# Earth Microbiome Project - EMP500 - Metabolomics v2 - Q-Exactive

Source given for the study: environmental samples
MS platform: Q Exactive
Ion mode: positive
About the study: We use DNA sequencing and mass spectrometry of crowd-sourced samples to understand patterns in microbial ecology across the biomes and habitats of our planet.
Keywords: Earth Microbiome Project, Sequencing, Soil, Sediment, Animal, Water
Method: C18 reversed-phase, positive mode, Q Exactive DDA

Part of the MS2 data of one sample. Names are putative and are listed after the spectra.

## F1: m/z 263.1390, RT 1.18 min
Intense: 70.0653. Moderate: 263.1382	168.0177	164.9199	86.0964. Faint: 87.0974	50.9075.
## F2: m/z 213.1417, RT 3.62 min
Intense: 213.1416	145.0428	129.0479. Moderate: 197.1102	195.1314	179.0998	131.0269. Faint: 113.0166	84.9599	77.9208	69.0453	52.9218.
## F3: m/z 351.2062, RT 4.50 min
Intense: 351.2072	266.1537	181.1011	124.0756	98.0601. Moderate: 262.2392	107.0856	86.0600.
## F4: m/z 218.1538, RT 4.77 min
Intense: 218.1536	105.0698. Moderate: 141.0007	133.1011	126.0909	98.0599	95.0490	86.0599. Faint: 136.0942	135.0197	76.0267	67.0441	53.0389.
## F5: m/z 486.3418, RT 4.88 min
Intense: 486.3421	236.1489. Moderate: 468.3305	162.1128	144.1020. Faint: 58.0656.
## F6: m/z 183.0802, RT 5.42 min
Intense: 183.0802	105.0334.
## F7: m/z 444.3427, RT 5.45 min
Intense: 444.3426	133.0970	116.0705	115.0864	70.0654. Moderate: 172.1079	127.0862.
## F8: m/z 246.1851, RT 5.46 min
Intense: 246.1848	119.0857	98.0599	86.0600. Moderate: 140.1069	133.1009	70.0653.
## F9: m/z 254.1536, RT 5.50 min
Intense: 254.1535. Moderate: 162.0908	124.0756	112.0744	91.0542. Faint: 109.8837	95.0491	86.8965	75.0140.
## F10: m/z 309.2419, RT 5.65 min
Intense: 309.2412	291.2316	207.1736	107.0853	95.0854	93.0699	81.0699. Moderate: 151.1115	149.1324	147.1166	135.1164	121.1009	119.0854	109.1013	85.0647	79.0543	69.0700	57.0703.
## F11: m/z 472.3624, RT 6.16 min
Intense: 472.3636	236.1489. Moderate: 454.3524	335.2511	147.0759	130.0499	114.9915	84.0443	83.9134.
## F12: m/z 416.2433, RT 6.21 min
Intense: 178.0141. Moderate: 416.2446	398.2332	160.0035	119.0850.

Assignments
F1 (263.1390): C14H19N2O3+; most likely C14H18N2O3 as [M+H]+. No structure assigned.
Assigned peaks: 70.0653 C4H8N+; 86.0964 C5H12N+; 263.1382 precursor
Possible structures for C14H18N2O3 [M+H]+ (probability): Prolylyphenylalanine, O=C(O)C(Cc1ccccc1)NC(=O)C1CCCN1, p=46%; other, p=54%
F2 (213.1417): Unassigned.
F3 (351.2062): Ion formula probably C22H27N2O2+.
Assigned peaks: 86.0600 C4H8NO+; 98.0601 C5H8NO+; 107.0856 C8H11+; 124.0756 C7H10NO+; 181.1011 C14H13+; 266.1537 C18H20NO+ (C4H7NO lost); 351.2072 precursor
F4 (218.1538): C14H20NO+; most likely C14H19NO as [M+H]+. No structure assigned. Class: Benzene and substituted derivatives.
Assigned peaks: 53.0389 C4H5+; 86.0599 C4H8NO+; 95.0490 C6H7O+; 98.0599 C5H8NO+; 105.0698 C8H9+; 126.0909 C7H12NO+ (C7H8 lost); 133.1011 C10H13+ (C4H7NO lost); 218.1536 precursor
Possible structures for C14H19NO [M+H]+ (probability): 1-[3-(4-methylphenyl)propyl]pyrrolidin-2-one, Cc1ccc(CCCN2CCCC2=O)cc1, p=35%; Cc1cccc(CCCN2CCCC2=O)c1 (in silico), p=3%; other, p=62%
F5 (486.3418): Ion formula probably C26H48NO7+.
Assigned peaks: 58.0656 C3H8N+; 144.1020 C7H14NO2+; 162.1128 C7H16NO3+; 236.1489 C10H22NO5+; 468.3305 C26H46NO6+ (H2O lost); 486.3421 precursor
F6 (183.0802): Ion formula C13H11O+; adduct and structure open. Class: Benzene and substituted derivatives.
Assigned peaks: 105.0334 C7H5O+ (C6H6 lost); 183.0802 precursor
F7 (444.3427): C23H46N3O5+; most likely C23H45N3O5 as [M+H]+. No structure assigned. Class: Carboxylic acids and derivatives.
Assigned peaks: 70.0654 C4H8N+; 115.0864 C5H11N2O+; 116.0705 C5H10NO2+; 127.0862 C6H11N2O+; 133.0970 C5H13N2O2+; 172.1079 C7H14N3O2+; 444.3426 precursor
Possible structures for C23H45N3O5 [M+H]+ (probability): CCCCCCCCCCCCCC(O)CC(=O)NCC(=O)NC(CCCN)C(=O)O (in silico), p=21%; other, p=79%
F8 (246.1851): Ion formula C16H24NO+; adduct and structure open.
Assigned peaks: 70.0653 C4H8N+; 86.0600 C4H8NO+; 98.0599 C5H8NO+; 119.0857 C9H11+; 133.1009 C10H13+; 140.1069 C8H14NO+; 246.1848 precursor
F9 (254.1536): Ion formula C17H20NO+; adduct and structure open.
Assigned peaks: 91.0542 C7H7+; 95.0491 C6H7O+; 124.0756 C7H10NO+; 162.0908 C10H12NO+ (C7H8 lost); 254.1535 precursor
Possible structures for C17H20NO [M]+ (probability): benzyl-dimethyl-phenacylazanium, C[N+](C)(CC(=O)c1ccccc1)Cc1ccccc1, p=12%; other, p=88%
F10 (309.2419): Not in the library, but it fragments like b-Caryophyllene oxide (C=C1CCC2OC2(C)CCC2C1CC2(C)C) offset by +88.0524 = +C4H8O2. That gives C19H32O3 ([M+H]+). The scaffold is a hypothesis.
Assigned peaks: 57.0703 C4H9+; 69.0700 C5H9+; 79.0543 C6H7+; 81.0699 C6H9+; 85.0647 C5H9O+; 93.0699 C7H9+; 95.0854 C7H11+; 107.0853 C8H11+; 109.1013 C8H13+; 119.0854 C9H11+; 121.1009 C9H13+; 135.1164 C10H15+; 147.1166 C11H15+; 149.1324 C11H17+; 151.1115 C10H15O+; 291.2316 C19H31O2+ (H2O lost); 309.2412 precursor
F11 (472.3624): Ion formula probably C26H50NO6+.
Assigned peaks: 84.0443 C4H6NO+; 130.0499 C5H8NO3+; 236.1489 C10H22NO5+; 454.3524 C26H48NO5+ (H2O lost); 472.3636 precursor
F12 (416.2433): C19H39NNaO5S+; most likely C19H39NO5S as [M+Na]+. No structure assigned. Class: Fatty Acyls.
Assigned peaks: 119.0850 C9H11+; 398.2332 C19H37NNaO4S+ (H2O lost); 416.2446 precursor
